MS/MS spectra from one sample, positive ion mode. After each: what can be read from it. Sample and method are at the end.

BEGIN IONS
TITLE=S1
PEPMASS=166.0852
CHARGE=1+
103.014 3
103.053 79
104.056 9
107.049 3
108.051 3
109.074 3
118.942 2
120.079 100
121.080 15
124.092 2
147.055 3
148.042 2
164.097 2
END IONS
Peaks explained: 120.079 C8H10N+, 103.053 C8H7+. Best structure, with high confidence: Phenylalanine, NC(Cc1ccccc1)C(=O)O (C9H11NO2, [M+H]+). Class: Carboxylic acids and derivatives. RT = 0.6 min.
Candidates for C9H11NO2 [M+H]+, with the chance of each: Phenylalanine, NC(Cc1ccccc1)C(=O)O, p=91% | something else, p=9%

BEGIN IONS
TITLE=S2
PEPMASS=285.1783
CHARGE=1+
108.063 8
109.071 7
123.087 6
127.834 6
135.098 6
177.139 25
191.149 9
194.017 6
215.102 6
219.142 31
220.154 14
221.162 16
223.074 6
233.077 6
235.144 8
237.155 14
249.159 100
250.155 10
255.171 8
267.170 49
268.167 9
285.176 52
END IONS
Assigned ions: 267.170 C14H23N2O3+, 249.159 C14H21N2O2+. Likely formula C14H24N2O4 ([M+H]+, ion C14H25N2O4+). RT = 2.2 min.
Candidates for C14H24N2O4 [M+H]+, with the chance of each: CC(C)(C)CCc1cn2c(n1)C(O)C(O)C(O)C2CO, p=16% | CCCCCCc1cnc(C(O)C(O)C(O)CO)cn1 (in silico), p=3% | something else, p=81%

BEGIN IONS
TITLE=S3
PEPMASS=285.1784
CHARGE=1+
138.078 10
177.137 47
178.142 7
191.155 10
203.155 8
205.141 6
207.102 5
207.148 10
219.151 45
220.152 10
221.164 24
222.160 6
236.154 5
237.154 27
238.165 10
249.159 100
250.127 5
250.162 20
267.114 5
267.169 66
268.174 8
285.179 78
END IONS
Main product ions: 267.169 C14H23N2O3+, 249.159 C14H21N2O2+, 221.164 C13H21N2O+, 207.148 C12H19N2O+, 205.141 C10H21O4+, 177.137 C11H17N2+. Likely formula C14H24N2O4 ([M+H]+, ion C14H25N2O4+). RT = 2.3 min.
Candidates for C14H24N2O4 [M+H]+, with the chance of each: CC(C)(C)CCc1cn2c(n1)C(O)C(O)C(O)C2CO, p=16% | CCCCCCc1cnc(C(O)C(O)C(O)CO)cn1 (in silico), p=3% | something else, p=81%

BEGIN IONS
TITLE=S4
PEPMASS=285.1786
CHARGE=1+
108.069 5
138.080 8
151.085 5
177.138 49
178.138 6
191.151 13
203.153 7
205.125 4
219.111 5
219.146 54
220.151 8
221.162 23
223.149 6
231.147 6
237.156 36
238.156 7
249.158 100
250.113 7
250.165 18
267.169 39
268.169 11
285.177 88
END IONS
Main product ions: 267.169 C14H23N2O3+, 249.158 C14H21N2O2+, 237.156 C13H21N2O2+, 221.162 C13H21N2O+, 203.153 C13H19N2+, 177.138 C11H17N2+. Likely formula C14H24N2O4 ([M+H]+, ion C14H25N2O4+). RT = 2.3 min.
Candidates for C14H24N2O4 [M+H]+, with the chance of each: CC(C)(C)CCc1cn2c(n1)C(O)C(O)C(O)C2CO, p=16% | CCCCCCc1cnc(C(O)C(O)C(O)CO)cn1 (in silico), p=3% | something else, p=81%

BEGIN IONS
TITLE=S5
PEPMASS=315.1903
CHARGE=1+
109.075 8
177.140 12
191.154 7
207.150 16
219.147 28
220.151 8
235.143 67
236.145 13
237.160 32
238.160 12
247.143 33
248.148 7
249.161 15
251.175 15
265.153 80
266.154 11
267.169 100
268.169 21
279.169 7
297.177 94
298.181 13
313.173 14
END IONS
Tentative composition C15H27N2O5+. This ion alone may not settle the call. RT = 2.7 min

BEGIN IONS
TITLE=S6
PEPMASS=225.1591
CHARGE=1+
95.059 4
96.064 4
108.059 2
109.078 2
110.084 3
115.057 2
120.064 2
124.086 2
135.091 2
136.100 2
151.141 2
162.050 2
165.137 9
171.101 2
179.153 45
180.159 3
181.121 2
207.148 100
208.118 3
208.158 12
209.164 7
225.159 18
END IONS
Main product ions: 207.148 C12H19N2O+, 179.153 C11H19N2+, 165.137 C10H17N2+. Likely formula C12H20N2O2 ([M+H]+, ion C12H21N2O2+). Class: Fatty Acyls. RT = 2.7 min.
Candidates for C12H20N2O2 [M+H]+, with the chance of each: 8-(1-methylimidazol-2-yl)octanoic acid, Cn1ccnc1CCCCCCCC(=O)O, p=50% | something else, p=50%

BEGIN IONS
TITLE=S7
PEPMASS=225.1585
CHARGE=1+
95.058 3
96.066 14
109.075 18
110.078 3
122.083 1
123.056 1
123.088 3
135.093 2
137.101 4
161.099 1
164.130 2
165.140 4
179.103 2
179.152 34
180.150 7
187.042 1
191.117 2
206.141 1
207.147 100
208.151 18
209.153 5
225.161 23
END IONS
Fragment formulas: 207.147 C12H19N2O+, 179.152 C11H19N2+, 109.075 C6H9N2+. Likely formula C12H20N2O2 ([M+H]+, ion C12H21N2O2+). Class: Fatty Acyls. RT = 2.7 min.
Candidates for C12H20N2O2 [M+H]+, with the chance of each: 8-(1-methylimidazol-2-yl)octanoic acid, Cn1ccnc1CCCCCCCC(=O)O, p=50% | something else, p=50%

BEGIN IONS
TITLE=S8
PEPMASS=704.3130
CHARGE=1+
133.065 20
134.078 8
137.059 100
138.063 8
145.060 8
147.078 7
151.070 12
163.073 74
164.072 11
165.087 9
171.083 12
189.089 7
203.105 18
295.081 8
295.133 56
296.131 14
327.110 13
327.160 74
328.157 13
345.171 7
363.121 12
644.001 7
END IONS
The ion is C32H50NO16+. Class: Lignan glycosides. RT = 3.1 min

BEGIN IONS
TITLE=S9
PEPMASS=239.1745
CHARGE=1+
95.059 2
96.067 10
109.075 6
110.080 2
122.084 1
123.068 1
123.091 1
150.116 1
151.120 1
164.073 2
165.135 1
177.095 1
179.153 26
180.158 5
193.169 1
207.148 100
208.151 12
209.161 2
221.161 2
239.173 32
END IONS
Assigned ions: 207.148 C12H19N2O+, 179.153 C11H19N2+, 109.075 C6H9N2+. Likely formula C13H22N2O2 ([M+H]+, ion C13H23N2O2+). RT = 3.2 min

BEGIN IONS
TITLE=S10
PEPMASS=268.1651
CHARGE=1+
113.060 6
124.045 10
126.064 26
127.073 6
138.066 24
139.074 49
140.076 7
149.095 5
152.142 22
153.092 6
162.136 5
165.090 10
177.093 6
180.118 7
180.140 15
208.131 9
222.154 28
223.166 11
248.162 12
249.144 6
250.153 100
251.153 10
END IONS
Fragment formulas: 250.153 C13H20N3O2+, 152.142 C10H18N+, 139.074 C8H11O2+, 126.064 C5H8N3O+. Likely formula C13H21N3O3 ([M+H]+, ion C13H22N3O3+). Class: Carboxylic acids and derivatives. RT = 3.3 min

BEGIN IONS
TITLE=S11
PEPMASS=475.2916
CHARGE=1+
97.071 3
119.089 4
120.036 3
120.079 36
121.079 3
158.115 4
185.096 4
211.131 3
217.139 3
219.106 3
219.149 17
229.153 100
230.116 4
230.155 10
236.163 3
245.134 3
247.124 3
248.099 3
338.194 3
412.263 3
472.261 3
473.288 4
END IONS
Assigned ions: 229.153 C11H21N2O3+, 120.079 C8H10N+. Likely formula C25H38N4O5 ([M+H]+, ion C25H39N4O5+). RT = 3.5 min.
Candidates for C25H38N4O5 [M+H]+, with the chance of each: CCC(C)C(NC(=O)C1CCCN1C(=O)C(Cc1ccccc1)NC(=O)C(N)C(C)C)C(=O)O (in silico), p=12% | CC(C)CC(NC(=O)C1CCCN1C(=O)C(Cc1ccccc1)NC(=O)C(N)C(C)C)C(=O)O (in silico), p=5% | something else, p=83%

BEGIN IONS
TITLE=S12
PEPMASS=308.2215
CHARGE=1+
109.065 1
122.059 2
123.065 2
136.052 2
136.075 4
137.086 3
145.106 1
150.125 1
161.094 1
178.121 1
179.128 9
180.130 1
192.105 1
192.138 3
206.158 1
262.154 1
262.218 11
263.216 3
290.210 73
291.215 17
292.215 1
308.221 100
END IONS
Assigned ions: 290.210 C18H28NO2+, 192.138 C12H18NO+, 136.075 C8H10NO+. Likely formula C18H29NO3 ([M+H]+, ion C18H30NO3+). RT = 4.0 min.
Candidates for C18H29NO3 [M+H]+, with the chance of each: 1-hydroxy-12-(5-hydroxy-6-methylpyridin-2-yl)dodecan-6-one, Cc1nc(CCCCCCC(=O)CCCCCO)ccc1O, p=6% | 12-(4-hydroxyanilino)dodecanoic acid, O=C(O)CCCCCCCCCCCNc1ccc(O)cc1, p=4% | O=C(O)CC1(CN2CC3(CCCCC3)CC2=O)CCCCC1, p=3% | something else, p=87%

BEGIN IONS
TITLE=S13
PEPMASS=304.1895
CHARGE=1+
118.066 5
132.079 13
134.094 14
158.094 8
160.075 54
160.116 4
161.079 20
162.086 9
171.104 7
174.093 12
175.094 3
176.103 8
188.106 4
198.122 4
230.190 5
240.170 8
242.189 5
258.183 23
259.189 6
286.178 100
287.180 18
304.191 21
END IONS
Main product ions: 286.178 C18H24NO2+, 160.075 C10H10NO+. The ion is C18H26NO3+. RT = 4.7 min

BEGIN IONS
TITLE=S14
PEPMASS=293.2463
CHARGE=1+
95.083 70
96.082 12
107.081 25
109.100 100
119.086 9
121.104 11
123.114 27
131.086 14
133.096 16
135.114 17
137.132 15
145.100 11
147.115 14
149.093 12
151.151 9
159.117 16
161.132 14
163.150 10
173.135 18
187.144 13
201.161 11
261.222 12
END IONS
Peaks explained: 109.100 C8H13+, 95.083 C7H11+. The ion is C19H33O2+. RT = 6.7 min

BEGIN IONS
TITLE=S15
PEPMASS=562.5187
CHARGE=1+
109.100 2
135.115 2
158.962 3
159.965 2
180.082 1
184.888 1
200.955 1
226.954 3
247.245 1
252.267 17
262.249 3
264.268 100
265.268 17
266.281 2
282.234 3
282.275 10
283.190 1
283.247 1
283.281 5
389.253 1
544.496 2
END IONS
[M+H]+ of Cer 18:1;O2/18:2, C36H67NO3 (rule-based lipid annotation). RT = 9.1 min

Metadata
Source given for the study: animalia
Instrument: maXis
Preparation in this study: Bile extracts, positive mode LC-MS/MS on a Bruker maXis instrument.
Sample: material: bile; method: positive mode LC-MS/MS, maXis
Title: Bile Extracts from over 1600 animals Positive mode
